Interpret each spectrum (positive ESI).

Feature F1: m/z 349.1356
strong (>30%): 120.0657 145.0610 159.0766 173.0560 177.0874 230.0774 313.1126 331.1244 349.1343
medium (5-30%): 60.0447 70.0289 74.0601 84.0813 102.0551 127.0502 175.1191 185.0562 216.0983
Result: Ion C12H21N4O8+, likely [M+H]+ of C12H20N4O8; structure open. Likely class: Polypeptides. tR 1.1 min. Collision energy 30.
Annotated peaks: 60.0447 C2H6NO+ | 70.0289 C3H4NO+ | 74.0601 C3H8NO+ | 84.0813 C5H10N+ | 102.0551 C4H8NO2+ | 120.0657 C4H10NO3+ | 127.0502 C5H7N2O2+ | 145.0610 C5H9N2O3+ | 159.0766 C6H11N2O3+ | 173.0560 C6H9N2O4+ | 175.1191 C6H15N4O2+ | 177.0874 C6H13N2O4+ | 185.0562 C7H9N2O4+ | 216.0983 C8H14N3O4+ | 230.0774 C8H12N3O5+ | 331.1244 C12H19N4O7+ | 349.1343 C12H21N4O8+ precursor

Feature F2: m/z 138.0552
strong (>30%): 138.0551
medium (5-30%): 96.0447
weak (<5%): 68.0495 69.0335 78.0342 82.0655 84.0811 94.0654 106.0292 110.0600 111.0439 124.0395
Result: Composition C7H8NO2+; not identified further. Likely class: Pyridines and derivatives. Possibly formed in the source. tR 1.1 min. Collision energy 30.
Annotated peaks: 68.0495 C4H6N+ | 69.0335 C4H5O+ | 78.0342 C5H4N+ | 82.0655 C5H8N+ | 94.0654 C6H8N+ | 96.0447 C5H6NO+ | 106.0292 C6H4NO+ | 110.0600 C6H8NO+ | 111.0439 C6H7O2+ | 124.0395 C6H6NO2+ | 138.0551 C7H8NO2+ precursor

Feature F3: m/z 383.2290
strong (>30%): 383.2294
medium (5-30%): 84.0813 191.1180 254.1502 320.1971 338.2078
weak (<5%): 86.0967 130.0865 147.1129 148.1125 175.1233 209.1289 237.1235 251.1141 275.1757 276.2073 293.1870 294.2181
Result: Ion C18H31N4O5+, likely [M+H]+ of C18H30N4O5; structure open. Likely class: Carboxylic acids and derivatives. tR 1.1 min. Collision energy 30.
Annotated peaks: 84.0813 C5H10N+ | 86.0967 C5H12N+ | 130.0865 C6H12NO2+ | 147.1129 C6H15N2O2+ | 148.1125 C10H14N+ | 175.1233 C11H15N2+ | 191.1180 C11H15N2O+ | 209.1289 C11H17N2O2+ | 237.1235 C12H17N2O3+ | 251.1141 C11H15N4O3+ | 254.1502 C12H20N3O3+ | 275.1757 C16H23N2O2+ | 276.2073 C16H26N3O+ | 293.1870 C16H25N2O3+ | 294.2181 C16H28N3O2+ | 320.1971 C17H26N3O3+ | 338.2078 C17H28N3O4+ | 383.2294 C18H31N4O5+ precursor

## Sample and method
Acquired on: Thermo Q Exactive Orbitrap
Run type: pooled QC
Sample: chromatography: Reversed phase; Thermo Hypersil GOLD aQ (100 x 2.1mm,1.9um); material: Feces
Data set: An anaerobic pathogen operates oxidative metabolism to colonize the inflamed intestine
